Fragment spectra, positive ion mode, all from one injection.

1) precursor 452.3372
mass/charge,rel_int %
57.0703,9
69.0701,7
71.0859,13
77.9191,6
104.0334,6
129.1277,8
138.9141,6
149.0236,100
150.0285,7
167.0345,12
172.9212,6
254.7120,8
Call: C26H46NO5+; most likely C26H42O5 as [M+NH4]+. No structure assigned. Observed at 7.5 min.
Peak formulas, by exact mass: 167.0345 = C8H7O4+; 149.0236 = C8H5O3+; 129.1277 = C8H17O+; 71.0859 = C5H11+; 69.0701 = C5H9+; 57.0703 = C4H9+

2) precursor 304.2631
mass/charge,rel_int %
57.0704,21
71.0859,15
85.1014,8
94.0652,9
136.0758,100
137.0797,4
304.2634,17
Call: Composition C20H34NO+; not identified further. Observed at 7.6 min.
Peak formulas, by exact mass: 304.2634 = precursor; 136.0758 = C8H10NO+ loss of C12H24; 94.0652 = C6H8N+; 85.1014 = C6H13+; 71.0859 = C5H11+; 57.0704 = C4H9+
Structure candidates for C20H33NO [M+H]+, most likely first: N-(4-dodecylphenyl)acetamide, CCCCCCCCCCCCc1ccc(NC(C)=O)cc1 (10%); other (90%)

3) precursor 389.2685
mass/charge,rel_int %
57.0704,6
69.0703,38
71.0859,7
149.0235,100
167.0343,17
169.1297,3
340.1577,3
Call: Composition C24H37O4+; not identified further. Observed at 7.9 min.
Peak formulas, by exact mass: 167.0343 = C8H7O4+; 149.0235 = C8H5O3+; 71.0859 = C5H11+; 69.0703 = C5H9+; 57.0704 = C4H9+

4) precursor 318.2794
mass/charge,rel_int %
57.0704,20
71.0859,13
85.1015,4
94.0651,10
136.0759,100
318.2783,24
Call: Composition C21H36NO+; not identified further. Observed at 7.9 min.
Peak formulas, by exact mass: 318.2783 = precursor; 136.0759 = C8H10NO+ loss of C13H26; 94.0651 = C6H8N+; 71.0859 = C5H11+; 57.0704 = C4H9+

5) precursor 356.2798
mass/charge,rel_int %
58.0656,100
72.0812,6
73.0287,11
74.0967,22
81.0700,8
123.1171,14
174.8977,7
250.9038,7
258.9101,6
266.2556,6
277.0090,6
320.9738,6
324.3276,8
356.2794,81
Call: C20H38NO4+; most likely C20H37NO4 as [M+H]+. No structure assigned. Observed at 9.8 min.
Peak formulas, by exact mass: 356.2794 = precursor; 123.1171 = C9H15+; 81.0700 = C6H9+; 74.0967 = C4H12N+; 73.0287 = C3H5O2+; 72.0812 = C4H10N+; 58.0656 = C3H8N+
Structure candidates for C20H37NO4 [M+H]+, most likely first: COC(=O)CCCCCCCCC(=O)OC1CC(C)(C)NC(C)(C)C1 (in silico) (11%); CCC(C)(CC(C)(C)C(=O)OC)C(=O)OC1CC(C)(C)NC(C)(C)C1 (3%); other (86%)

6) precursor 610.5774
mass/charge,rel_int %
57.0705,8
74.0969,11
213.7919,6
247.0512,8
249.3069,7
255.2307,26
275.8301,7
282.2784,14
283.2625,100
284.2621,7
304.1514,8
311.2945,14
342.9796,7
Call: Composition C38H76NO4+; not identified further. Observed at 9.9 min.
Peak formulas, by exact mass: 311.2945 = C20H39O2+; 283.2625 = C18H35O2+; 282.2784 = C18H36NO+; 57.0705 = C4H9+
Structure candidates for C38H76NO4 [M]+, most likely first: bis(2-hexadecanoyloxyethyl)-dimethylazanium, CCCCCCCCCCCCCCCC(=O)OCC[N+](C)(C)CCOC(=O)CCCCCCCCCCCCCCC (14%); other (86%)

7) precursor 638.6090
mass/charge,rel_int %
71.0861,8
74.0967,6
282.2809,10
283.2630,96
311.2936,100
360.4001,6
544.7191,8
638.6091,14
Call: Composition C40H80NO4+; not identified further. Observed at 9.9 min.
Peak formulas, by exact mass: 638.6091 = precursor; 311.2936 = C20H39O2+; 283.2630 = C18H35O2+; 71.0861 = C5H11+

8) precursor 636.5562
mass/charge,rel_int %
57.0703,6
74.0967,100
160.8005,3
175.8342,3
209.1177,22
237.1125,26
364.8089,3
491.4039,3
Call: Precursor ion composition C39H74NO5+; no structure assigned. Observed at 10.3 min.
Peak formulas, by exact mass: 237.1125 = C13H17O4+; 209.1177 = C12H17O3+; 57.0703 = C4H9+

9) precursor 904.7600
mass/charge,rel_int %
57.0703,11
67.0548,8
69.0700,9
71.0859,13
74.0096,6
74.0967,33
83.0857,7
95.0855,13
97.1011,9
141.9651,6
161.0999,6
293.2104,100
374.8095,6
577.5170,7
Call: Composition C55H102NO8+; not identified further. Observed at 10.6 min.
Peak formulas, by exact mass: 293.2104 = C18H29O3+; 97.1011 = C7H13+; 95.0855 = C7H11+; 83.0857 = C6H11+; 71.0859 = C5H11+; 69.0700 = C5H9+; 67.0548 = C5H7+; 57.0703 = C4H9+

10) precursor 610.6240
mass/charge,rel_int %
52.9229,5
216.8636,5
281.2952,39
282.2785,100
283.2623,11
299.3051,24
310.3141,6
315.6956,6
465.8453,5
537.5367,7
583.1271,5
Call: Composition C38H80N3O2+; not identified further. Another ion of the same compound would help confirm this. Observed at 11.1 min.
Peak formulas, by exact mass: 537.5367 = C34H69N2O2+ loss of C4H11N; 299.3051 = C18H39N2O+; 282.2785 = C18H36NO+; 281.2952 = C18H37N2+

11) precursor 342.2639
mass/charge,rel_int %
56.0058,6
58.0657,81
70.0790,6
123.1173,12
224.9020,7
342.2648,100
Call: Composition C19H36NO4+; not identified further. Observed at 11.5 min.
Peak formulas, by exact mass: 342.2648 = precursor; 123.1173 = C9H15+; 58.0657 = C3H8N+

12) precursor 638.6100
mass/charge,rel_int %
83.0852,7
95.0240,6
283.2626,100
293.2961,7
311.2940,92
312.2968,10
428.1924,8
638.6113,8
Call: Composition C40H80NO4+; not identified further. Observed at 11.6 min.
Peak formulas, by exact mass: 638.6113 = precursor; 311.2940 = C20H39O2+; 283.2626 = C18H35O2+; 83.0852 = C6H11+

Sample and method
Species: Mus musculus
Instrument: Q Exactive
Preparation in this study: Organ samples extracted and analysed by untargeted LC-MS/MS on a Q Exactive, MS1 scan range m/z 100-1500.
Sex: female
Material: lung
Dataset: ABX 3D Mouse Plates 22-28
